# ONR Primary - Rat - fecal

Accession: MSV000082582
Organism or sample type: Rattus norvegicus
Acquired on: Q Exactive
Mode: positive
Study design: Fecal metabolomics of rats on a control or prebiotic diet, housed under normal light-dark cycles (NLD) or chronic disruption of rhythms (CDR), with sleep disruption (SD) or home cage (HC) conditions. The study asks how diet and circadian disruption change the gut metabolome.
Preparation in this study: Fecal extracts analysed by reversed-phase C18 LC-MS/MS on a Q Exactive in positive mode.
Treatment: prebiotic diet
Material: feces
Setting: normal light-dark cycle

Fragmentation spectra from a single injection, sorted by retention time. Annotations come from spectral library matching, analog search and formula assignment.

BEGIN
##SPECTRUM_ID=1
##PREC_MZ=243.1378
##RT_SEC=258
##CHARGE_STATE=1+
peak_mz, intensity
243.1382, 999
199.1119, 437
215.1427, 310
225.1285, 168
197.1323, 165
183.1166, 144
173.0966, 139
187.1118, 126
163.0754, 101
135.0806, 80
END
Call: Composition C16H19O2+; not identified further.
Assigned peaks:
- 243.1382 = C16H19O2+ (precursor)
- 225.1285 = C16H17O+ (loss of H2O)
- 215.1427 = C15H19O+ (loss of CO)
- 199.1119 = C14H15O+ (loss of C2H4O)
- 197.1323 = C15H17+ (loss of CH2O2)
- 187.1118 = C13H15O+ (loss of C3H4O)
- 183.1166 = C14H15+ (loss of C2H4O2)
- 173.0966 = C12H13O+ (loss of C4H6O)
- 163.0754 = C10H11O2+ (loss of C6H8)
- 135.0806 = C9H11O+

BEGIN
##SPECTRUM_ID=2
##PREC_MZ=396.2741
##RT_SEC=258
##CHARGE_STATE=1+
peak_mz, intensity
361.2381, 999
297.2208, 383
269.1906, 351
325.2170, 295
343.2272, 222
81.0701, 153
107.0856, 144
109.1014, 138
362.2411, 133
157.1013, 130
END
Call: Ion C22H38NO5+, likely [M+NH4]+ of C22H34O5; structure open. Class: Steroids and steroid derivatives.
Assigned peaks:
- 361.2381 = C22H33O4+ (loss of H2O + NH3)
- 343.2272 = C22H31O3+ (loss of 2 H2O + NH3)
- 325.2170 = C22H29O2+ (loss of H9NO3)
- 297.2208 = C21H29O+ (loss of CH9NO4)
- 269.1906 = C19H25O+
- 157.1013 = C12H13+
- 109.1014 = C8H13+
- 107.0856 = C8H11+
- 81.0701 = C6H9+

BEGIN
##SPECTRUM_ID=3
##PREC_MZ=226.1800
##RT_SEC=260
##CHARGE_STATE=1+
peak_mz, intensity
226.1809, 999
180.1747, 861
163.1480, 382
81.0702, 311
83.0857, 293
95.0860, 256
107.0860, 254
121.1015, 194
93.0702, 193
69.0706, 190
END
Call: Composition C13H24NO2+; not identified further.
Ranked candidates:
- 9% 13-amino-13-oxotridecanoic acid, NC(=O)CCCCCCCCCCCC(=O)O as [M+H-H2O]+ (in silico)
- 3% azacyclotetradecane-2,14-dione, O=C1CCCCCCCCCCCC(=O)N1 as [M+H]+
- 3% 12-(methylamino)-12-oxododecanoic acid, CNC(=O)CCCCCCCCCCC(=O)O as [M+H-H2O]+
- 85% none of these
Assigned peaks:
- 226.1809 = C13H24NO2+ (precursor)
- 180.1747 = C12H22N+ (loss of CH2O2)
- 163.1480 = C12H19+ (loss of CH5NO2)
- 121.1015 = C9H13+
- 107.0860 = C8H11+
- 95.0860 = C7H11+
- 93.0702 = C7H9+
- 83.0857 = C6H11+
- 81.0702 = C6H9+
- 69.0706 = C5H9+

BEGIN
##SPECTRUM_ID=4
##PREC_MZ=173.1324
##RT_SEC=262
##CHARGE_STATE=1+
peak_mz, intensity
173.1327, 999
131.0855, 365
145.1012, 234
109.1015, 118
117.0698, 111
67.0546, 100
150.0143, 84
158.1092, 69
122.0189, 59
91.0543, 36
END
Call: Composition C13H17+; not identified further.
Ranked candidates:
- 19% 1,1,6-Trimethyl-1,2-dihydronaphthalene, Cc1ccc2c(c1)C=CCC2(C)C as [M+H]+
- 9% 4,6,7-trimethyl-1,2,3,4-tetrahydronaphthalen-1-ol, Cc1cc2c(cc1C)C(O)CCC2C as [M+H-H2O]+
- 5% 2,2,4,7-tetramethyl-1,3-dihydroinden-1-ol, Cc1ccc(C)c2c1CC(C)(C)C2O as [M+H-H2O]+
- 67% none of these
Assigned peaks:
- 173.1327 = C13H17+ (precursor)
- 158.1092 = C12H14+•
- 145.1012 = C11H13+ (loss of C2H4)
- 131.0855 = C10H11+ (loss of C3H6)
- 117.0698 = C9H9+ (loss of C4H8)
- 109.1015 = C8H13+ (loss of C5H4)
- 91.0543 = C7H7+ (loss of C6H10)
- 67.0546 = C5H7+

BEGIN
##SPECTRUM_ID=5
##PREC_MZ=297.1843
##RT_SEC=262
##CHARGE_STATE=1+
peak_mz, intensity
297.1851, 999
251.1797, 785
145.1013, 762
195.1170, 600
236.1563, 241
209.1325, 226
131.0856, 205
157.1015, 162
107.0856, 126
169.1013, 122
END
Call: Composition C20H25O2+; not identified further. Class: Prenol lipids.
Assigned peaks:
- 297.1851 = C20H25O2+ (precursor)
- 251.1797 = C19H23+ (loss of CH2O2)
- 236.1563 = C18H20+•
- 209.1325 = C16H17+ (loss of C4H8O2)
- 195.1170 = C15H15+
- 169.1013 = C13H13+
- 157.1015 = C12H13+
- 145.1013 = C11H13+
- 131.0856 = C10H11+
- 107.0856 = C8H11+

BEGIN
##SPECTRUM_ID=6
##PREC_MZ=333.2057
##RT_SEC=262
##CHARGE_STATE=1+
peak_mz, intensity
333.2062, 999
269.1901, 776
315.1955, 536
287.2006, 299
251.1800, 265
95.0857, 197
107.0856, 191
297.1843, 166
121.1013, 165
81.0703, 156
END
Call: Ion C20H29O4+, likely [M+H]+ of C20H28O4; structure open.
Assigned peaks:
- 333.2062 = C20H29O4+ (precursor)
- 315.1955 = C20H27O3+ (loss of H2O)
- 297.1843 = C20H25O2+ (loss of 2 H2O)
- 287.2006 = C19H27O2+ (loss of CH2O2)
- 269.1901 = C19H25O+ (loss of CH2O2 + H2O)
- 251.1800 = C19H23+ (loss of CH6O4)
- 121.1013 = C9H13+
- 107.0856 = C8H11+
- 95.0857 = C7H11+
- 81.0703 = C6H9+

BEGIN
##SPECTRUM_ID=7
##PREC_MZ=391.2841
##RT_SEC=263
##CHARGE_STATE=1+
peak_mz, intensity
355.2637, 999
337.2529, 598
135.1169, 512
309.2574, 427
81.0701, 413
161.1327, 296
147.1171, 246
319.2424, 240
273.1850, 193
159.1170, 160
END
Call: Putatively 12-Ketolithocholic acid (C24H38O4, [M+H]+): CC(CCC(=O)O)C1CCC2C3CCC4CC(O)CCC4(C)C3CC(=O)C12C.
Assigned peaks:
- 355.2637 = C24H35O2+ (loss of 2 H2O)
- 337.2529 = C24H33O+ (loss of 3 H2O)
- 319.2424 = C24H31+ (loss of H8O4)
- 309.2574 = C23H33+ (loss of CH6O4)
- 273.1850 = C18H25O2+
- 161.1327 = C12H17+
- 159.1170 = C12H15+
- 147.1171 = C11H15+
- 135.1169 = C10H15+
- 81.0701 = C6H9+

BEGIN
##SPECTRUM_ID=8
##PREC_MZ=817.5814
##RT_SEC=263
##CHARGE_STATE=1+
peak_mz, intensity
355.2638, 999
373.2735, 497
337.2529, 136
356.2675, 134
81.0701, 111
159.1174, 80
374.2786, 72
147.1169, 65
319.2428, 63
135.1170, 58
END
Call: Composition C48H81O10+; not identified further. Class: Steroids and steroid derivatives.
Ranked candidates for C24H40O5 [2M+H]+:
- 30% Muricholic acid, CC(CCC(=O)O)C1CCC2C3C(O)C(O)C4CC(O)CCC4(C)C3CCC12C
- 70% none of these
Assigned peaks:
- 373.2735 = C24H37O3+
- 355.2638 = C24H35O2+
- 337.2529 = C24H33O+
- 319.2428 = C24H31+
- 159.1174 = C12H15+
- 147.1169 = C11H15+
- 135.1170 = C10H15+
- 81.0701 = C6H9+

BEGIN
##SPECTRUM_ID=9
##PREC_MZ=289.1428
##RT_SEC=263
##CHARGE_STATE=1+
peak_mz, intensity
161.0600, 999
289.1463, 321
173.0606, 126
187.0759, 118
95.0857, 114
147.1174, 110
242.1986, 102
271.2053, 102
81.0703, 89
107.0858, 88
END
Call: Ion C17H21O4+, likely [M+H]+ of C17H20O4; structure open. Class: Prenol lipids.
Ranked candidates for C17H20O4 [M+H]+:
- 44% CC1(C(=O)O)CCCC2(C)c3ccc(O)cc3C(=O)CC12
- 56% none of these
Assigned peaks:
- 289.1463 = C17H21O4+ (precursor)
- 187.0759 = C12H11O2+
- 173.0606 = C11H9O2+
- 161.0600 = C10H9O2+
- 147.1174 = C11H15+
- 107.0858 = C8H11+
- 95.0857 = C7H11+
- 81.0703 = C6H9+

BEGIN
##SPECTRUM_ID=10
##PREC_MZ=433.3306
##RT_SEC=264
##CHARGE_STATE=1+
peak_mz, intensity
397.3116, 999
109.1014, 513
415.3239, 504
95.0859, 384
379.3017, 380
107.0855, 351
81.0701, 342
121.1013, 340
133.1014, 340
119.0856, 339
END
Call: Composition C27H45O4+; not identified further. Class: Steroids and steroid derivatives.
Assigned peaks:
- 397.3116 = C27H41O2+ (loss of 2 H2O)
- 133.1014 = C10H13+
- 121.1013 = C9H13+
- 119.0856 = C9H11+
- 109.1014 = C8H13+
- 107.0855 = C8H11+
- 95.0859 = C7H11+
- 81.0701 = C6H9+

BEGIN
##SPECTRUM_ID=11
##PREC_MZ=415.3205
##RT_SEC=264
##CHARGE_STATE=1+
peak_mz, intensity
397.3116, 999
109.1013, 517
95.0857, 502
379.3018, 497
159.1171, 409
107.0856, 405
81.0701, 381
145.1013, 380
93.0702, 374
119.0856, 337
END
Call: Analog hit: cholestan-6-oxo-3,5-diol (LMST01010126) | CC(C)CCCC(C)C1CCC2C3CC(=O)C4(O)CC(O)CCC4(C)C3CCC12C | [M+H-H2O]+ | delta +13.9793 | +O -H2. That gives C27H43O3+. Most simply CH2 oxidized to a carbonyl, position undetermined. Treat the relationship as a lead only. Possibly an in-source product of 10.
Assigned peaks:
- 397.3116 = C27H41O2+ (loss of H2O)
- 159.1171 = C12H15+
- 145.1013 = C11H13+
- 119.0856 = C9H11+
- 109.1013 = C8H13+
- 107.0856 = C8H11+
- 95.0857 = C7H11+
- 93.0702 = C7H9+
- 81.0701 = C6H9+

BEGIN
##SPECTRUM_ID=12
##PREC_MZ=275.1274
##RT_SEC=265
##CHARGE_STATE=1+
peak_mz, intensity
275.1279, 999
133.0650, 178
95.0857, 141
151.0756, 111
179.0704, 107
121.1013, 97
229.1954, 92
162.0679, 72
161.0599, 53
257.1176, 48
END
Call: Composition C16H19O4+; not identified further.
Assigned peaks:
- 275.1279 = C16H19O4+ (precursor)
- 257.1176 = C16H17O3+ (loss of H2O)
- 179.0704 = C10H11O3+ (loss of C6H8O)
- 162.0679 = C10H10O2+•
- 161.0599 = C10H9O2+
- 151.0756 = C9H11O2+
- 133.0650 = C9H9O+
- 121.1013 = C9H13+
- 95.0857 = C7H11+

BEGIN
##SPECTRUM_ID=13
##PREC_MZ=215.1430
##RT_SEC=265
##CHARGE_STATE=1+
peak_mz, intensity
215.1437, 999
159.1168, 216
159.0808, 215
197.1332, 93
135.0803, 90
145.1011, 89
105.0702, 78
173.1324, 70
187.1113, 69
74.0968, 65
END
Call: Composition C15H19O+; not identified further.
Assigned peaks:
- 215.1437 = C15H19O+ (precursor)
- 197.1332 = C15H17+ (loss of H2O)
- 187.1113 = C13H15O+ (loss of C2H4)
- 173.1324 = C13H17+ (loss of C2H2O)
- 159.1168 = C12H15+ (loss of C3H4O)
- 159.0808 = C11H11O+ (loss of C4H8)
- 145.1011 = C11H13+ (loss of C4H6O)
- 135.0803 = C9H11O+ (loss of C6H8)
- 105.0702 = C8H9+

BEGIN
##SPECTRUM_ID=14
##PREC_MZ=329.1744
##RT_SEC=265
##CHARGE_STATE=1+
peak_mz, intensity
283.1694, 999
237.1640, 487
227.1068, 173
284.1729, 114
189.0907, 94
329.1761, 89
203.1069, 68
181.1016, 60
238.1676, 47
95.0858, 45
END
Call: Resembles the [M+H]+ spectrum of Gibberellin A12 (C=C1CC23CC1CCC2C1(C)CCCC(C)(C(=O)O)C1C3C(=O)O, m/z 333.2060); the precursor differs by -H4. That gives C20H24O4 ([M+H]+). Treat the relationship as a lead only.
Assigned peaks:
- 329.1761 = C20H25O4+ (precursor)
- 283.1694 = C19H23O2+ (loss of CH2O2)
- 237.1640 = C18H21+ (loss of C2H4O4)
- 227.1068 = C15H15O2+
- 189.0907 = C12H13O2+
- 181.1016 = C14H13+
- 95.0858 = C7H11+

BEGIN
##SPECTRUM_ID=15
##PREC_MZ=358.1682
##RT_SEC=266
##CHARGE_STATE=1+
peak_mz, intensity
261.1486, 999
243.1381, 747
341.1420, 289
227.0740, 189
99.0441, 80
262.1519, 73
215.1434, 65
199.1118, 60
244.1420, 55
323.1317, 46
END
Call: Composition C17H28NO5S+; not identified further.
Assigned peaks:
- 341.1420 = C17H25O5S+ (loss of NH3)
- 323.1317 = C17H23O4S+ (loss of H2O + NH3)
- 261.1486 = C16H21O3+ (loss of CH7NO2S)
- 243.1381 = C16H19O2+
- 227.0740 = C11H15O3S+
- 215.1434 = C15H19O+
- 199.1118 = C14H15O+
- 99.0441 = C5H7O2+

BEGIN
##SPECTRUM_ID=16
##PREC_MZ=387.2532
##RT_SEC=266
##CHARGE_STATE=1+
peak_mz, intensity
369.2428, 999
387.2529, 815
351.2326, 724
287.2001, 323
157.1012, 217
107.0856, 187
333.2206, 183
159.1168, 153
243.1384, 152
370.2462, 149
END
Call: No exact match. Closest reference: Gitoxigenin, CC12CCC(O)CC1CCC1C2CCC2(C)C(C3=CC(=O)OC3)C(O)CC12O ([M+H-H2O]+ 373.2373), shifted by +14.0157 (+CH2). Ion formula C24H35O4+. Treat the relationship as a lead only.
Assigned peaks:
- 387.2529 = C24H35O4+ (precursor)
- 369.2428 = C24H33O3+ (loss of H2O)
- 351.2326 = C24H31O2+ (loss of 2 H2O)
- 333.2206 = C24H29O+ (loss of 3 H2O)
- 159.1168 = C12H15+
- 157.1012 = C12H13+
- 107.0856 = C8H11+

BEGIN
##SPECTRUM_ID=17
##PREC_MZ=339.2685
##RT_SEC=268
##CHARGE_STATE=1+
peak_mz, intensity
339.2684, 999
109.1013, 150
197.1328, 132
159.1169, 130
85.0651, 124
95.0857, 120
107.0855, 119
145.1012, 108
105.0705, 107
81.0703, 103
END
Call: Composition C24H35O+; not identified further.
Assigned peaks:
- 339.2684 = C24H35O+ (precursor)
- 197.1328 = C15H17+
- 159.1169 = C12H15+
- 145.1012 = C11H13+
- 109.1013 = C8H13+
- 107.0855 = C8H11+
- 105.0705 = C8H9+
- 95.0857 = C7H11+
- 85.0651 = C5H9O+
- 81.0703 = C6H9+

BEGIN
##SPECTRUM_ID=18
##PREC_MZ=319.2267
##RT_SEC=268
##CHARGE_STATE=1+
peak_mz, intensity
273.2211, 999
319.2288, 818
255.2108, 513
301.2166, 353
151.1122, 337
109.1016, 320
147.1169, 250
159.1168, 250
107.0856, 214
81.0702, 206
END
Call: Composition C20H31O3+; not identified further. Class: Prenol lipids.
Assigned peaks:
- 319.2288 = C20H31O3+ (precursor)
- 301.2166 = C20H29O2+ (loss of H2O)
- 273.2211 = C19H29O+ (loss of CH2O2)
- 255.2108 = C19H27+ (loss of CH2O2 + H2O)
- 159.1168 = C12H15+
- 151.1122 = C10H15O+
- 147.1169 = C11H15+
- 109.1016 = C8H13+
- 107.0856 = C8H11+
- 81.0702 = C6H9+

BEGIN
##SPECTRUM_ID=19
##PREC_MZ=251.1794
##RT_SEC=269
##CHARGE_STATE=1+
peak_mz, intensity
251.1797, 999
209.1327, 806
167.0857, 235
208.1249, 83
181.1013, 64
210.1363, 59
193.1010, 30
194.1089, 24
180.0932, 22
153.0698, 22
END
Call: Composition C19H23+; not identified further.
Assigned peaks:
- 251.1797 = C19H23+ (precursor)
- 209.1327 = C16H17+ (loss of C3H6)
- 208.1249 = C16H16+•
- 181.1013 = C14H13+ (loss of C5H10)
- 167.0857 = C13H11+ (loss of C6H12)

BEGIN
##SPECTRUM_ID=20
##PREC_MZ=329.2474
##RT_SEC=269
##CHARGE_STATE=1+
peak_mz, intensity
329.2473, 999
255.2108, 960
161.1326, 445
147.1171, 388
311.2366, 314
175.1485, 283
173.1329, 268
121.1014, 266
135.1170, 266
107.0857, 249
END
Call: Composition C22H33O2+; not identified further.
Assigned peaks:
- 329.2473 = C22H33O2+ (precursor)
- 311.2366 = C22H31O+ (loss of H2O)
- 255.2108 = C19H27+ (loss of C3H6O2)
- 175.1485 = C13H19+
- 173.1329 = C13H17+
- 161.1326 = C12H17+
- 147.1171 = C11H15+
- 135.1170 = C10H15+
- 121.1014 = C9H13+
- 107.0857 = C8H11+

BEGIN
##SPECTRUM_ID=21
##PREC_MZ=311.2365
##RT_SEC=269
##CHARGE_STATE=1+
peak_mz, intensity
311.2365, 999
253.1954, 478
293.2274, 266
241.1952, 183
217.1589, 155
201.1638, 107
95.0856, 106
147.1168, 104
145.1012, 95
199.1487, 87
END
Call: Composition C22H31O+; not identified further.
Assigned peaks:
- 311.2365 = C22H31O+ (precursor)
- 293.2274 = C22H29+ (loss of H2O)
- 253.1954 = C19H25+ (loss of C3H6O)
- 241.1952 = C18H25+ (loss of C4H6O)
- 217.1589 = C15H21O+ (loss of C7H10)
- 201.1638 = C15H21+
- 199.1487 = C15H19+
- 147.1168 = C11H15+
- 145.1012 = C11H13+
- 95.0856 = C7H11+

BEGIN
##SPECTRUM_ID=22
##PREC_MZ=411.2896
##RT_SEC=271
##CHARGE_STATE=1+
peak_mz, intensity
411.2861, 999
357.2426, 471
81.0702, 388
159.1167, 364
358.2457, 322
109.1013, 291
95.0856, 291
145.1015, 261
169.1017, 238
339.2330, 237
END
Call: Level 3: related to the [M+H-H2O]+ ion of Iloprost, CC#CCC(C)C(O)C=CC1C(O)CC2CC(=CCCCC(=O)O)CC21, with +C5H8 (+68.0626 Da). That gives C27H39O3+. The formula is firmer than the structure.
Assigned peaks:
- 411.2861 = C27H39O3+ (precursor)
- 339.2330 = C23H31O2+ (loss of C4H8O)
- 169.1017 = C13H13+
- 159.1167 = C12H15+
- 145.1015 = C11H13+
- 109.1013 = C8H13+
- 95.0856 = C7H11+
- 81.0702 = C6H9+

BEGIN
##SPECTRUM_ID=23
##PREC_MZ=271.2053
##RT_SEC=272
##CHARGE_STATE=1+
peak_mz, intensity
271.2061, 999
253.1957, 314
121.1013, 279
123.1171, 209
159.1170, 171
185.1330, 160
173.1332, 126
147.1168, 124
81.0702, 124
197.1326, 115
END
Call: Composition C19H27O+; not identified further.
Assigned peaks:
- 271.2061 = C19H27O+ (precursor)
- 253.1957 = C19H25+ (loss of H2O)
- 197.1326 = C15H17+ (loss of C4H10O)
- 185.1330 = C14H17+ (loss of C5H10O)
- 173.1332 = C13H17+ (loss of C6H10O)
- 159.1170 = C12H15+
- 147.1168 = C11H15+
- 123.1171 = C9H15+
- 121.1013 = C9H13+
- 81.0702 = C6H9+

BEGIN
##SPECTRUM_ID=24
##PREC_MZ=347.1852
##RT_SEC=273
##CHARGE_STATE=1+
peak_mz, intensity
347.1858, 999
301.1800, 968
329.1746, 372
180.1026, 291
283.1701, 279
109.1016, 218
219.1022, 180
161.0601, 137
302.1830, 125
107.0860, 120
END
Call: Ion C20H27O5+, likely [M+H]+ of C20H26O5; structure open.
Assigned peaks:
- 347.1858 = C20H27O5+ (precursor)
- 329.1746 = C20H25O4+ (loss of H2O)
- 301.1800 = C19H25O3+ (loss of CH2O2)
- 283.1701 = C19H23O2+ (loss of CH2O2 + H2O)
- 219.1022 = C13H15O3+
- 161.0601 = C10H9O2+
- 109.1016 = C8H13+
- 107.0860 = C8H11+

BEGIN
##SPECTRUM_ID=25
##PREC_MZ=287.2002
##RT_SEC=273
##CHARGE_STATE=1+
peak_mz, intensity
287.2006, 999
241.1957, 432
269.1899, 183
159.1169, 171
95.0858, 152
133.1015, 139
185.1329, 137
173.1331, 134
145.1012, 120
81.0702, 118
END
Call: Composition C19H27O2+; not identified further.
Assigned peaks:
- 287.2006 = C19H27O2+ (precursor)
- 269.1899 = C19H25O+ (loss of H2O)
- 241.1957 = C18H25+ (loss of CH2O2)
- 185.1329 = C14H17+
- 173.1331 = C13H17+
- 159.1169 = C12H15+
- 145.1012 = C11H13+
- 133.1015 = C10H13+
- 95.0858 = C7H11+
- 81.0702 = C6H9+

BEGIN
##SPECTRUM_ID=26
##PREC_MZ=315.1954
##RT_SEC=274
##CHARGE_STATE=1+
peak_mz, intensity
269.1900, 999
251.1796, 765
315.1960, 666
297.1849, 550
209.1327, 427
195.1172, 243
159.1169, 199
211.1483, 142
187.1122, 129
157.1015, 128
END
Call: Composition C20H27O3+; not identified further. Class: Prenol lipids.
Assigned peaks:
- 315.1960 = C20H27O3+ (precursor)
- 297.1849 = C20H25O2+ (loss of H2O)
- 269.1900 = C19H25O+ (loss of CH2O2)
- 251.1796 = C19H23+ (loss of CH2O2 + H2O)
- 211.1483 = C16H19+
- 209.1327 = C16H17+
- 195.1172 = C15H15+
- 187.1122 = C13H15O+
- 159.1169 = C12H15+
- 157.1015 = C12H13+

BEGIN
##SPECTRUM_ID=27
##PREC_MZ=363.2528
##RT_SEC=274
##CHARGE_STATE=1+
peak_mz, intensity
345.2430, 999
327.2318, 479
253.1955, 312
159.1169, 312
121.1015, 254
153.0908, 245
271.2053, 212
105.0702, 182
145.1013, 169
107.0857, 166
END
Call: Ion C22H35O4+, likely [M+H]+ of C22H34O4; structure open. Class: Steroids and steroid derivatives.
Ranked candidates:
- 12% Dinorhyocholic acid, CC(C(=O)O)C1CCC2C3C(O)C(O)C4CC(O)CCC4(C)C3CCC12C as [M+H-H2O]+
- 9% CC1C(=O)OC2CC3C4CCC5CC(O)C(O)CC5(C)C4CCC3(C)C21 as [M+H]+
- 8% CC(C(=O)O)C1CCC2C3CCC4CC(O)CCC4(C)C3C(=O)CC12C as [M+H]+
- 7% Dinoravicholic acid, CC(C(=O)O)C1C(O)CC2C3C(O)CC4CC(O)CCC4(C)C3CCC21C as [M+H-H2O]+
- 64% none of these
Assigned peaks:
- 345.2430 = C22H33O3+ (loss of H2O)
- 327.2318 = C22H31O2+ (loss of 2 H2O)
- 271.2053 = C19H27O+ (loss of C3H8O3)
- 253.1955 = C19H25+
- 159.1169 = C12H15+
- 153.0908 = C9H13O2+
- 145.1013 = C11H13+
- 121.1015 = C9H13+
- 107.0857 = C8H11+
- 105.0702 = C8H9+

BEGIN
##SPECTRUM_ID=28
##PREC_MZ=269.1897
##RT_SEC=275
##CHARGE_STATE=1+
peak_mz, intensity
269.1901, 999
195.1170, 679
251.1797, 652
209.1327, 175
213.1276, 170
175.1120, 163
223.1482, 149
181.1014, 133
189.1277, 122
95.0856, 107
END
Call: Composition C19H25O+; not identified further.
Assigned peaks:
- 269.1901 = C19H25O+ (precursor)
- 251.1797 = C19H23+ (loss of H2O)
- 223.1482 = C17H19+ (loss of C2H6O)
- 213.1276 = C15H17O+ (loss of C4H8)
- 209.1327 = C16H17+ (loss of C3H8O)
- 195.1170 = C15H15+ (loss of C4H10O)
- 189.1277 = C13H17O+ (loss of C6H8)
- 181.1014 = C14H13+ (loss of C5H12O)
- 175.1120 = C12H15O+ (loss of C7H10)
- 95.0856 = C7H11+

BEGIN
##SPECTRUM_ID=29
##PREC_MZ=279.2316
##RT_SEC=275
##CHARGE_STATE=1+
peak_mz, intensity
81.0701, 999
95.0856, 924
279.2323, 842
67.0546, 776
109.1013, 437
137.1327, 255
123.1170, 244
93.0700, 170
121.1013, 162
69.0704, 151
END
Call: Composition C18H31O2+; not identified further. Class: Fatty Acyls.
Assigned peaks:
- 279.2323 = C18H31O2+ (precursor)
- 137.1327 = C10H17+
- 123.1170 = C9H15+
- 121.1013 = C9H13+
- 109.1013 = C8H13+
- 95.0856 = C7H11+
- 93.0700 = C7H9+
- 81.0701 = C6H9+
- 69.0704 = C5H9+
- 67.0546 = C5H7+

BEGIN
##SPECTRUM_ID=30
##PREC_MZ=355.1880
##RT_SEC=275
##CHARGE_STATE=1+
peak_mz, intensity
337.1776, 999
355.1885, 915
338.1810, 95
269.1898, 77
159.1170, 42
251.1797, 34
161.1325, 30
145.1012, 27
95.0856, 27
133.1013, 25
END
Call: Ion C20H28NaO4+, likely [M+Na]+ of C20H28O4; structure open. Class: Prenol lipids.
Assigned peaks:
- 355.1885 = C20H28NaO4+ (precursor)
- 337.1776 = C20H26NaO3+ (loss of H2O)
- 269.1898 = C19H25O+ (loss of CH3NaO3)
- 159.1170 = C12H15+
